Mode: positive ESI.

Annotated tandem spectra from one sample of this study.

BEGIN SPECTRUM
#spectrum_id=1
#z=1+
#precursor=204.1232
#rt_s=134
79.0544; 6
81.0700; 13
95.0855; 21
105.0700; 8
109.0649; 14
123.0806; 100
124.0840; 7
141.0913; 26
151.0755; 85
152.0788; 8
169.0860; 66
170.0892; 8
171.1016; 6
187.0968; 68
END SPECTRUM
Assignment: The ion is C9H18NO4+.
Assigned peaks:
  187.0968 = C9H15O4+ (NH3 lost)
  169.0860 = C9H13O3+ (H2O + NH3 lost)
  151.0755 = C9H11O2+ (2 H2O + NH3 lost)
  141.0913 = C8H13O2+ (CH5NO2 lost)
  123.0806 = C8H11O+ (CH7NO3 lost)
  109.0649 = C7H9O+ (C2H9NO3 lost)
  105.0700 = C8H9+ (CH9NO4 lost)
  95.0855 = C7H11+
  81.0700 = C6H9+
  79.0544 = C6H7+

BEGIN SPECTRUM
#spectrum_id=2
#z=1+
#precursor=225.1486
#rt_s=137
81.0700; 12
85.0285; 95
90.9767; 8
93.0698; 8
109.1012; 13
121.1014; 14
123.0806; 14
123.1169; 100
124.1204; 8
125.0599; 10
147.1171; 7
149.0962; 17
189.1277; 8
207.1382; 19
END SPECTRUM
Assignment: The ion is C13H21O3+.
Assigned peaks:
  207.1382 = C13H19O2+ (H2O lost)
  189.1277 = C13H17O+ (2 H2O lost)
  149.0962 = C10H13O+ (C3H8O2 lost)
  147.1171 = C11H15+ (C2H6O3 lost)
  125.0599 = C7H9O2+
  123.1169 = C9H15+
  123.0806 = C8H11O+
  121.1014 = C9H13+
  109.1012 = C8H13+
  93.0698 = C7H9+
  85.0285 = C4H5O2+
  81.0700 = C6H9+

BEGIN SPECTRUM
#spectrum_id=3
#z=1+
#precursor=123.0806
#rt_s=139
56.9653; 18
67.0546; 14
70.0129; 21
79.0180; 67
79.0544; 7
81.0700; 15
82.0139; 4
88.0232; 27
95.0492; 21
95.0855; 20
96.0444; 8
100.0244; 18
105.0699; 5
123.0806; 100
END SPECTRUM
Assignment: Likely formula C8H10O ([M+H]+, ion C8H11O+).
Assigned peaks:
  123.0806 = C8H11O+ (precursor)
  105.0699 = C8H9+ (H2O lost)
  95.0855 = C7H11+ (CO lost)
  95.0492 = C6H7O+ (C2H4 lost)
  81.0700 = C6H9+ (C2H2O lost)
  79.0544 = C6H7+ (C2H4O lost)
  79.0180 = C5H3O+ (C3H8 lost)
  67.0546 = C5H7+ (C3H4O lost)

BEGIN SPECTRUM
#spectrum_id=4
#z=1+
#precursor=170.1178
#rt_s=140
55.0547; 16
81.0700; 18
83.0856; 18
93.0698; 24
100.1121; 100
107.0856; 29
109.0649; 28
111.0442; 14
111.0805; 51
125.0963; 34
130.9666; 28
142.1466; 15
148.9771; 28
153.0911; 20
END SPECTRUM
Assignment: The ion is C9H16NO2+.
Assigned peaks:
  153.0911 = C9H13O2+ (NH3 lost)
  125.0963 = C8H13O+ (CH3NO lost)
  111.0805 = C7H11O+ (C2H5NO lost)
  111.0442 = C6H7O2+ (C3H9N lost)
  109.0649 = C7H9O+ (C2H7NO lost)
  107.0856 = C8H11+ (CH5NO2 lost)
  100.1121 = C6H14N+ (C3H2O2 lost)
  93.0698 = C7H9+ (C2H7NO2 lost)
  83.0856 = C6H11+ (C3H5NO2 lost)
  81.0700 = C6H9+ (C3H7NO2 lost)
  55.0547 = C4H7+

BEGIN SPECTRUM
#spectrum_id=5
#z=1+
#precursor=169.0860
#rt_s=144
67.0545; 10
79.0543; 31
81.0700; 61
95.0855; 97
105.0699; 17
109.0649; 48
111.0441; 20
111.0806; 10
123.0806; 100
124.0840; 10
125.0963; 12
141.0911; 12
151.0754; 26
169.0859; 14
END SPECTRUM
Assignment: The ion is C9H13O3+.
Assigned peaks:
  169.0859 = C9H13O3+ (precursor)
  151.0754 = C9H11O2+ (H2O lost)
  141.0911 = C8H13O2+ (CO lost)
  125.0963 = C8H13O+ (CO2 lost)
  123.0806 = C8H11O+ (CH2O2 lost)
  111.0806 = C7H11O+ (C2H2O2 lost)
  111.0441 = C6H7O2+ (C3H6O lost)
  109.0649 = C7H9O+ (C2H4O2 lost)
  105.0699 = C8H9+ (CH2O2 + H2O lost)
  95.0855 = C7H11+ (C2H2O3 lost)
  81.0700 = C6H9+ (C3H4O3 lost)
  79.0543 = C6H7+ (C3H6O3 lost)
  67.0545 = C5H7+

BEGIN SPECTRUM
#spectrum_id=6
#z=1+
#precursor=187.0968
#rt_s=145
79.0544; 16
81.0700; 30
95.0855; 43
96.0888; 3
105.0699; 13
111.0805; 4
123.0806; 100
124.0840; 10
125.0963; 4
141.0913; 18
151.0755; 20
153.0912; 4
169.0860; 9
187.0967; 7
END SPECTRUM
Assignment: The ion is C9H15O4+.
Assigned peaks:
  187.0967 = C9H15O4+ (precursor)
  169.0860 = C9H13O3+ (H2O lost)
  151.0755 = C9H11O2+ (2 H2O lost)
  141.0913 = C8H13O2+ (CH2O2 lost)
  123.0806 = C8H11O+ (CH2O2 + H2O lost)
  105.0699 = C8H9+ (CH6O4 lost)
  95.0855 = C7H11+ (C2H4O4 lost)
  81.0700 = C6H9+
  79.0544 = C6H7+

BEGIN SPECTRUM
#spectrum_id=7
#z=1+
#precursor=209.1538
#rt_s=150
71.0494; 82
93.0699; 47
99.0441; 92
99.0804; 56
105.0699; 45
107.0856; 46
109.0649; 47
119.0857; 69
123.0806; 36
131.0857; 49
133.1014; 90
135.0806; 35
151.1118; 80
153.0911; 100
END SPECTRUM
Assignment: Level 4: C13H21O2+.
Assigned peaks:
  153.0911 = C9H13O2+ (C4H8 lost)
  151.1118 = C10H15O+ (C3H6O lost)
  135.0806 = C9H11O+ (C4H10O lost)
  133.1014 = C10H13+ (C3H8O2 lost)
  131.0857 = C10H11+ (C3H10O2 lost)
  123.0806 = C8H11O+ (C5H10O lost)
  119.0857 = C9H11+ (C4H10O2 lost)
  109.0649 = C7H9O+
  107.0856 = C8H11+
  105.0699 = C8H9+
  99.0804 = C6H11O+
  99.0441 = C5H7O2+
  93.0699 = C7H9+
  71.0494 = C4H7O+

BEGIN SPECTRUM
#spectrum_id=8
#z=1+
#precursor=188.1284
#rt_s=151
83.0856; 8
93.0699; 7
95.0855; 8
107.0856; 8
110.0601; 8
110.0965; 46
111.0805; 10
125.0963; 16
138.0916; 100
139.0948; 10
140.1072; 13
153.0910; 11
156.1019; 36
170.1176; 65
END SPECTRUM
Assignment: Likely formula C9H17NO3 ([M+H]+, ion C9H18NO3+).
Assigned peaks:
  170.1176 = C9H16NO2+ (H2O lost)
  156.1019 = C8H14NO2+ (CH4O lost)
  153.0910 = C9H13O2+ (H2O + NH3 lost)
  140.1072 = C8H14NO+ (CH4O2 lost)
  138.0916 = C8H12NO+ (CH6O2 lost)
  125.0963 = C8H13O+ (CH5NO2 lost)
  111.0805 = C7H11O+ (C2H7NO2 lost)
  110.0965 = C7H12N+ (C2H6O3 lost)
  110.0601 = C6H8NO+ (C3H10O2 lost)
  107.0856 = C8H11+ (CH7NO3 lost)
  95.0855 = C7H11+ (C2H7NO3 lost)
  93.0699 = C7H9+ (C2H9NO3 lost)
  83.0856 = C6H11+

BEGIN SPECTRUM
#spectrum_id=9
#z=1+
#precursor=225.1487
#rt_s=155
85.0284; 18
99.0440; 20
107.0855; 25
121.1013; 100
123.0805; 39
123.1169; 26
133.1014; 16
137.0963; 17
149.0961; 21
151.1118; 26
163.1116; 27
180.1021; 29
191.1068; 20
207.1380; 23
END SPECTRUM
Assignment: Likely formula C13H20O3 ([M+H]+, ion C13H21O3+).
Assigned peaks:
  207.1380 = C13H19O2+ (H2O lost)
  191.1068 = C12H15O2+ (CH6O lost)
  163.1116 = C11H15O+ (C2H6O2 lost)
  151.1118 = C10H15O+ (C3H6O2 lost)
  149.0961 = C10H13O+ (C3H8O2 lost)
  137.0963 = C9H13O+ (C4H8O2 lost)
  133.1014 = C10H13+ (C3H8O3 lost)
  123.1169 = C9H15+
  123.0805 = C8H11O+
  121.1013 = C9H13+
  107.0855 = C8H11+
  99.0440 = C5H7O2+
  85.0284 = C4H5O2+

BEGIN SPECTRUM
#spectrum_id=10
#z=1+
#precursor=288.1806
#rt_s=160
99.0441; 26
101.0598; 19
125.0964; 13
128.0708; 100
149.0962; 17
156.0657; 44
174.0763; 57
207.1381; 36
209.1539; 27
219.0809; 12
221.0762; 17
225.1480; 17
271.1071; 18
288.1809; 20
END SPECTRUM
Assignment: The ion is C14H26NO5+.
Assigned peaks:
  288.1809 = C14H26NO5+ (precursor)
  225.1480 = C13H21O3+ (CH5NO2 lost)
  209.1539 = C13H21O2+ (CH5NO3 lost)
  207.1381 = C13H19O2+ (CH7NO3 lost)
  174.0763 = C7H12NO4+
  156.0657 = C7H10NO3+
  149.0962 = C10H13O+
  125.0964 = C8H13O+
  101.0598 = C5H9O2+
  99.0441 = C5H7O2+

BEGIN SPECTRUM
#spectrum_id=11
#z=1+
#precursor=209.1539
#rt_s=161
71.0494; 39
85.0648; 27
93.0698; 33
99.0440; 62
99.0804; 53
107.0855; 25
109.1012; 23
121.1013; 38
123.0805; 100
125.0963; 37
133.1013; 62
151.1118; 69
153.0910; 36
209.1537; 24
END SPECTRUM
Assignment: The ion is C13H21O2+.
Assigned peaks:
  209.1537 = C13H21O2+ (precursor)
  153.0910 = C9H13O2+ (C4H8 lost)
  151.1118 = C10H15O+ (C3H6O lost)
  133.1013 = C10H13+ (C3H8O2 lost)
  125.0963 = C8H13O+ (C5H8O lost)
  123.0805 = C8H11O+ (C5H10O lost)
  121.1013 = C9H13+ (C4H8O2 lost)
  109.1012 = C8H13+
  107.0855 = C8H11+
  99.0804 = C6H11O+
  99.0440 = C5H7O2+
  93.0698 = C7H9+
  85.0648 = C5H9O+
  71.0494 = C4H7O+

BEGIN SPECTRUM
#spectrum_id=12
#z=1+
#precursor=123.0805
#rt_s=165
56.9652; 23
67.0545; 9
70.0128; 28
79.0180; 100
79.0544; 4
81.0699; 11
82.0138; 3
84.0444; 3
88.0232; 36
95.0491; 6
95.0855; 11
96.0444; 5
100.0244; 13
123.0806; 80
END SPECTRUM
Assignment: Likely formula C8H10O ([M+H]+, ion C8H11O+).
Assigned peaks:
  123.0806 = C8H11O+ (precursor)
  95.0855 = C7H11+ (CO lost)
  95.0491 = C6H7O+ (C2H4 lost)
  81.0699 = C6H9+ (C2H2O lost)
  79.0544 = C6H7+ (C2H4O lost)
  79.0180 = C5H3O+ (C3H8 lost)
  67.0545 = C5H7+ (C3H4O lost)

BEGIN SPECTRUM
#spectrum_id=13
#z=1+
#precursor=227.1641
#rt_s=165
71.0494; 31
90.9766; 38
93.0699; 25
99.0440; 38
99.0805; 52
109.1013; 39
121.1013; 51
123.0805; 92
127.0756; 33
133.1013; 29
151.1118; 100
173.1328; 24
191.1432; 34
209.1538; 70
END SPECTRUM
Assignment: The ion is C13H23O3+.
Assigned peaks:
  209.1538 = C13H21O2+ (H2O lost)
  191.1432 = C13H19O+ (2 H2O lost)
  173.1328 = C13H17+ (3 H2O lost)
  151.1118 = C10H15O+ (C3H8O2 lost)
  133.1013 = C10H13+ (C3H10O3 lost)
  127.0756 = C7H11O2+
  123.0805 = C8H11O+
  121.1013 = C9H13+
  109.1013 = C8H13+
  99.0805 = C6H11O+
  99.0440 = C5H7O2+
  93.0699 = C7H9+
  71.0494 = C4H7O+

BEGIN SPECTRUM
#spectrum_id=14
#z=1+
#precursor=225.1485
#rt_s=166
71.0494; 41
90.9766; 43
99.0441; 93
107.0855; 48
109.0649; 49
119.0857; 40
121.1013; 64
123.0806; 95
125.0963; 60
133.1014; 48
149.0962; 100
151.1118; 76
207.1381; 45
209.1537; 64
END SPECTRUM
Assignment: The ion is C13H21O3+.
Assigned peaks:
  207.1381 = C13H19O2+ (H2O lost)
  151.1118 = C10H15O+ (C3H6O2 lost)
  149.0962 = C10H13O+ (C3H8O2 lost)
  133.1014 = C10H13+ (C3H8O3 lost)
  125.0963 = C8H13O+
  123.0806 = C8H11O+
  121.1013 = C9H13+
  119.0857 = C9H11+
  109.0649 = C7H9O+
  107.0855 = C8H11+
  99.0441 = C5H7O2+
  71.0494 = C4H7O+

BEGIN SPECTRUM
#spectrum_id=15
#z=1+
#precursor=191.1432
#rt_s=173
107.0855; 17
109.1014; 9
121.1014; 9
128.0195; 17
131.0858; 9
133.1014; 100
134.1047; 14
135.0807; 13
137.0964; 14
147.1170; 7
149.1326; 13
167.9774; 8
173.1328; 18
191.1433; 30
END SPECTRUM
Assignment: The ion is C13H19O+.
Assigned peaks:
  191.1433 = C13H19O+ (precursor)
  173.1328 = C13H17+ (H2O lost)
  149.1326 = C11H17+ (C2H2O lost)
  147.1170 = C11H15+ (C2H4O lost)
  137.0964 = C9H13O+ (C4H6 lost)
  135.0807 = C9H11O+ (C4H8 lost)
  133.1014 = C10H13+ (C3H6O lost)
  131.0858 = C10H11+ (C3H8O lost)
  121.1014 = C9H13+ (C4H6O lost)
  109.1014 = C8H13+ (C5H6O lost)
  107.0855 = C8H11+ (C5H8O lost)

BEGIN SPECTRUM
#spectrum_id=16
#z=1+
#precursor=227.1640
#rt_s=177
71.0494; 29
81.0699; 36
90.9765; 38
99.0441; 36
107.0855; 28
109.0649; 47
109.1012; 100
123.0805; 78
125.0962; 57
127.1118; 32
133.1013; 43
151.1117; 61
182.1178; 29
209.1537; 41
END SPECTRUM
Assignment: Likely formula C13H22O3 ([M+H]+, ion C13H23O3+).
Assigned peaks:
  209.1537 = C13H21O2+ (H2O lost)
  151.1117 = C10H15O+ (C3H8O2 lost)
  133.1013 = C10H13+ (C3H10O3 lost)
  127.1118 = C8H15O+
  125.0962 = C8H13O+
  123.0805 = C8H11O+
  109.1012 = C8H13+
  109.0649 = C7H9O+
  107.0855 = C8H11+
  99.0441 = C5H7O2+
  81.0699 = C6H9+
  71.0494 = C4H7O+

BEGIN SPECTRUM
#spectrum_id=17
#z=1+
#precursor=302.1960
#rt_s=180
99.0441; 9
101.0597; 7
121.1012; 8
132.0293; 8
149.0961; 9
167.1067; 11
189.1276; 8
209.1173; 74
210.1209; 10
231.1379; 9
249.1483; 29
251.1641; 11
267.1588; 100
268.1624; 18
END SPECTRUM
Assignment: Likely formula C15H24O5 ([M+NH4]+, ion C15H28NO5+).
Assigned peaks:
  267.1588 = C15H23O4+ (H2O + NH3 lost)
  249.1483 = C15H21O3+ (2 H2O + NH3 lost)
  231.1379 = C15H19O2+ (H9NO3 lost)
  209.1173 = C12H17O3+ (C3H11NO2 lost)
  189.1276 = C13H17O+
  167.1067 = C10H15O2+
  149.0961 = C10H13O+
  121.1012 = C9H13+
  101.0597 = C5H9O2+
  99.0441 = C5H7O2+

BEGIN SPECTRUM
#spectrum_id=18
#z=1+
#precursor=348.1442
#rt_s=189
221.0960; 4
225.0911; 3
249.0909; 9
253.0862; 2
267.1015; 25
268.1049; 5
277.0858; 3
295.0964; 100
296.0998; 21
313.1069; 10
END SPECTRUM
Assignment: The ion is C18H22NO6+.
Assigned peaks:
  313.1069 = C18H17O5+ (H2O + NH3 lost)
  295.0964 = C18H15O4+ (2 H2O + NH3 lost)
  267.1015 = C17H15O3+ (CH7NO3 lost)
  249.0909 = C17H13O2+ (CH9NO4 lost)
  221.0960 = C16H13O+

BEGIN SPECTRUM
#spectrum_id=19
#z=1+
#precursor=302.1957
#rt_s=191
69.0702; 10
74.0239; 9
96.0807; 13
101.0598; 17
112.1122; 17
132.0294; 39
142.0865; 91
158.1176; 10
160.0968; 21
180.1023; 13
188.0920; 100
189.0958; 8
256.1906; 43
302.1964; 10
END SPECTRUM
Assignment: Likely formula C15H27NO5 ([M+H]+, ion C15H28NO5+). Likely class: Carboxylic acids and derivatives.
Assigned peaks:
  302.1964 = C15H28NO5+ (precursor)
  256.1906 = C14H26NO3+ (CH2O2 lost)
  188.0920 = C8H14NO4+
  160.0968 = C7H14NO3+
  158.1176 = C8H16NO2+
  142.0865 = C7H12NO2+
  132.0294 = C4H6NO4+
  112.1122 = C7H14N+
  101.0598 = C5H9O2+
  96.0807 = C6H10N+
  74.0239 = C2H4NO2+
  69.0702 = C5H9+

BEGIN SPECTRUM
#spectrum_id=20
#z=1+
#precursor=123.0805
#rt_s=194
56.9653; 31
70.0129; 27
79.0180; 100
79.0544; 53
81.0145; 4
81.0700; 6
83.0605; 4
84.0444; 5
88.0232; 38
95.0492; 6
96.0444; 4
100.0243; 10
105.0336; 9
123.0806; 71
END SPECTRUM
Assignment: Likely formula C8H10O ([M+H]+, ion C8H11O+).
Assigned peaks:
  123.0806 = C8H11O+ (precursor)
  95.0492 = C6H7O+ (C2H4 lost)
  81.0700 = C6H9+ (C2H2O lost)
  79.0544 = C6H7+ (C2H4O lost)
  79.0180 = C5H3O+ (C3H8 lost)

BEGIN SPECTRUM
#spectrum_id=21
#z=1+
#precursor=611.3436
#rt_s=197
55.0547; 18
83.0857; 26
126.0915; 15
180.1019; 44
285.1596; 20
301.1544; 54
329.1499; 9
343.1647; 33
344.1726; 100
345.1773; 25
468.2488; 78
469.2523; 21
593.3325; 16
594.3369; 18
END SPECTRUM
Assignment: Likely formula C33H46N4O7 ([M+H]+, ion C33H47N4O7+).
Assigned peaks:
  593.3325 = C33H45N4O6+ (H2O lost)
  468.2488 = C26H34N3O5+
  344.1726 = C19H24N2O4+•
  343.1647 = C19H23N2O4+
  329.1499 = C18H21N2O4+
  301.1544 = C17H21N2O3+
  285.1596 = C17H21N2O2+
  180.1019 = C10H14NO2+
  126.0915 = C7H12NO+
  83.0857 = C6H11+
  55.0547 = C4H7+

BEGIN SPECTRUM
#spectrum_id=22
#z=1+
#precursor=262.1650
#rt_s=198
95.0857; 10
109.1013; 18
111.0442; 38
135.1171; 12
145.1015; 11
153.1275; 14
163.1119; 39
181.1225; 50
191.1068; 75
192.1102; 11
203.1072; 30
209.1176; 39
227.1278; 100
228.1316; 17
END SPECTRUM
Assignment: Likely formula C12H20O5 ([M+NH4]+, ion C12H24NO5+).
Assigned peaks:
  227.1278 = C12H19O4+ (H2O + NH3 lost)
  209.1176 = C12H17O3+ (2 H2O + NH3 lost)
  191.1068 = C12H15O2+ (H9NO3 lost)
  181.1225 = C11H17O2+ (CH7NO3 lost)
  163.1119 = C11H15O+ (CH9NO4 lost)
  153.1275 = C10H17O+
  145.1015 = C11H13+
  135.1171 = C10H15+
  111.0442 = C6H7O2+
  109.1013 = C8H13+
  95.0857 = C7H11+
Structure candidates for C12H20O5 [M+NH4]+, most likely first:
  4-Oxododecanedioic acid, O=C(O)CCCCCCCC(=O)CCC(=O)O 0.30
  6-Oxododecanedioic acid, O=C(O)CCCCCC(=O)CCCCC(=O)O 0.04
  not listed 0.66

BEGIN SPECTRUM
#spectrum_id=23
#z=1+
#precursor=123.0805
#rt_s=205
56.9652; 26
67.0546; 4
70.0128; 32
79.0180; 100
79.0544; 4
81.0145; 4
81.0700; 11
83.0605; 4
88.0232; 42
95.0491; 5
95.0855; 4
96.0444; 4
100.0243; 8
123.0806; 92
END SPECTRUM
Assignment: Likely formula C8H10O ([M+H]+, ion C8H11O+).
Assigned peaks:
  123.0806 = C8H11O+ (precursor)
  95.0491 = C6H7O+ (C2H4 lost)
  81.0700 = C6H9+ (C2H2O lost)
  79.0544 = C6H7+ (C2H4O lost)
  79.0180 = C5H3O+ (C3H8 lost)

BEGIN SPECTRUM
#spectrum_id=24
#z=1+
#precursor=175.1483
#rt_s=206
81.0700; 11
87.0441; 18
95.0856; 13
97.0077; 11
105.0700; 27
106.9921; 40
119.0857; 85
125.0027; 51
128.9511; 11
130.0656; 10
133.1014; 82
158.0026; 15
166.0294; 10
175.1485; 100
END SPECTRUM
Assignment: The ion is C13H19+.
Assigned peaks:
  175.1485 = C13H19+ (precursor)
  133.1014 = C10H13+ (C3H6 lost)
  119.0857 = C9H11+ (C4H8 lost)
  105.0700 = C8H9+ (C5H10 lost)
  95.0856 = C7H11+ (C6H8 lost)
  81.0700 = C6H9+ (C7H10 lost)

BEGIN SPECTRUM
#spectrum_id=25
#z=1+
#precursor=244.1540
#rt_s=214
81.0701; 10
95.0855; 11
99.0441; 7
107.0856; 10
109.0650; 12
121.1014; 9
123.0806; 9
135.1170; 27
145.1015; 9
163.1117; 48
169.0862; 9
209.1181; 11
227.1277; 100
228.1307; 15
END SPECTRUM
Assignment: The ion is C12H22NO4+.
Assigned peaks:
  227.1277 = C12H19O4+ (NH3 lost)
  209.1181 = C12H17O3+ (H2O + NH3 lost)
  169.0862 = C9H13O3+ (C3H9NO lost)
  163.1117 = C11H15O+ (CH7NO3 lost)
  145.1015 = C11H13+ (CH9NO4 lost)
  135.1170 = C10H15+
  123.0806 = C8H11O+
  121.1014 = C9H13+
  109.0650 = C7H9O+
  107.0856 = C8H11+
  99.0441 = C5H7O2+
  95.0855 = C7H11+
  81.0701 = C6H9+

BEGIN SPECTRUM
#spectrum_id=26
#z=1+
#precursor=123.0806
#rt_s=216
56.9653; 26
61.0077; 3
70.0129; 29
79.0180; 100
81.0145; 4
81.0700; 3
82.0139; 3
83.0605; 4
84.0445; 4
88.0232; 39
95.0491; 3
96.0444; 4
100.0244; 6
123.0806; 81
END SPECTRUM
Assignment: Likely formula C8H10O ([M+H]+, ion C8H11O+).
Assigned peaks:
  123.0806 = C8H11O+ (precursor)
  79.0180 = C5H3O+ (C3H8 lost)

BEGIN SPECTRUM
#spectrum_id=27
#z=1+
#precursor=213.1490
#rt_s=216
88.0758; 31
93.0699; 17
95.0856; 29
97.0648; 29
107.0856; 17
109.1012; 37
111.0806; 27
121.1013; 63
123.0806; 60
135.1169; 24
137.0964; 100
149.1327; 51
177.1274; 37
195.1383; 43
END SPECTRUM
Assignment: Likely formula C12H20O3 ([M+H]+, ion C12H21O3+).
Assigned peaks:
  195.1383 = C12H19O2+ (H2O lost)
  177.1274 = C12H17O+ (2 H2O lost)
  149.1327 = C11H17+ (CH2O2 + H2O lost)
  137.0964 = C9H13O+ (C3H8O2 lost)
  135.1169 = C10H15+ (C2H6O3 lost)
  123.0806 = C8H11O+ (C4H10O2 lost)
  121.1013 = C9H13+ (C3H8O3 lost)
  111.0806 = C7H11O+
  109.1012 = C8H13+
  107.0856 = C8H11+
  97.0648 = C6H9O+
  95.0856 = C7H11+
  93.0699 = C7H9+

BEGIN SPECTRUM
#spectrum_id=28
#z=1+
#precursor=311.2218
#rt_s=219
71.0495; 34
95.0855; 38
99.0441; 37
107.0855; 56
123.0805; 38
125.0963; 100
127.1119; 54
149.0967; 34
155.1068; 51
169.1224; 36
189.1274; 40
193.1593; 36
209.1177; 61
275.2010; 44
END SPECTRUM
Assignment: The ion is C18H31O4+.
Assigned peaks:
  275.2010 = C18H27O2+ (2 H2O lost)
  209.1177 = C12H17O3+
  193.1593 = C13H21O+
  169.1224 = C10H17O2+
  155.1068 = C9H15O2+
  149.0967 = C10H13O+
  127.1119 = C8H15O+
  125.0963 = C8H13O+
  123.0805 = C8H11O+
  107.0855 = C8H11+
  99.0441 = C5H7O2+
  95.0855 = C7H11+
  71.0495 = C4H7O+

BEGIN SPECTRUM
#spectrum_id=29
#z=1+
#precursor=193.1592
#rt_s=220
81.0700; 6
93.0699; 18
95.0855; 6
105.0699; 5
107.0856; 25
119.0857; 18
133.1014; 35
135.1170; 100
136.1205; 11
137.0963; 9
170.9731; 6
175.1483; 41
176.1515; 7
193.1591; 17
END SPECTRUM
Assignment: The ion is C13H21O+.
Assigned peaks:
  193.1591 = C13H21O+ (precursor)
  175.1483 = C13H19+ (H2O lost)
  137.0963 = C9H13O+ (C4H8 lost)
  135.1170 = C10H15+ (C3H6O lost)
  133.1014 = C10H13+ (C3H8O lost)
  119.0857 = C9H11+ (C4H10O lost)
  107.0856 = C8H11+ (C5H10O lost)
  105.0699 = C8H9+ (C5H12O lost)
  95.0855 = C7H11+ (C6H10O lost)
  93.0699 = C7H9+
  81.0700 = C6H9+

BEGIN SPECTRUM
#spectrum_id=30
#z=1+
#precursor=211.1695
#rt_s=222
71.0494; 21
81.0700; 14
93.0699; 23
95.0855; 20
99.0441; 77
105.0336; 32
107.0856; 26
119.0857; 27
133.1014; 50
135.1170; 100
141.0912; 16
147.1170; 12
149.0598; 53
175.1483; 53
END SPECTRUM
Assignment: Likely formula C13H22O2 ([M+H]+, ion C13H23O2+).
Assigned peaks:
  175.1483 = C13H19+ (2 H2O lost)
  147.1170 = C11H15+ (C2H8O2 lost)
  141.0912 = C8H13O2+ (C5H10 lost)
  135.1170 = C10H15+ (C3H8O2 lost)
  133.1014 = C10H13+ (C3H10O2 lost)
  107.0856 = C8H11+
  99.0441 = C5H7O2+
  95.0855 = C7H11+
  93.0699 = C7H9+
  81.0700 = C6H9+
  71.0494 = C4H7O+

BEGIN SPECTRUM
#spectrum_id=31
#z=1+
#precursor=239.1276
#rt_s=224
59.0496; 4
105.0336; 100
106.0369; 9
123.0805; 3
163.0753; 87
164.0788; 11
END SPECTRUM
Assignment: Likely formula C13H18O4 ([M+H]+, ion C13H19O4+).
Assigned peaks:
  163.0753 = C10H11O2+ (C3H8O2 lost)
  105.0336 = C7H5O+
Structure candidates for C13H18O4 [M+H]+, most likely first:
  2-[2-(2-methoxyethoxy)ethoxy]-1-phenylethanone, COCCOCCOCC(=O)c1ccccc1 0.14
  1-(2-hydroxypropoxy)propan-2-yl benzoate, CC(O)COCC(C)OC(=O)c1ccccc1 0.09
  not listed 0.77

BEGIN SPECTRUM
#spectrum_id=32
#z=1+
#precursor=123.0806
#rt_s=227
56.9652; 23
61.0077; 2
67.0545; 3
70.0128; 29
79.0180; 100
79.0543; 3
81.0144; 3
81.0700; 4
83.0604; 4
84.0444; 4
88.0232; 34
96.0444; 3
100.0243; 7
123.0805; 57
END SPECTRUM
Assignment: Likely formula C8H10O ([M+H]+, ion C8H11O+).
Assigned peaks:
  123.0805 = C8H11O+ (precursor)
  81.0700 = C6H9+ (C2H2O lost)
  79.0180 = C5H3O+ (C3H8 lost)

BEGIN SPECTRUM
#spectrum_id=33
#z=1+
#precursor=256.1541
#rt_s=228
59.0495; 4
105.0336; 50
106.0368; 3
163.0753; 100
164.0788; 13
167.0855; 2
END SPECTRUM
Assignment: The ion is C13H22NO4+. Likely class: Benzene and substituted derivatives.
Assigned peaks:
  163.0753 = C10H11O2+ (C3H11NO2 lost)
  105.0336 = C7H5O+
  59.0495 = C3H7O+
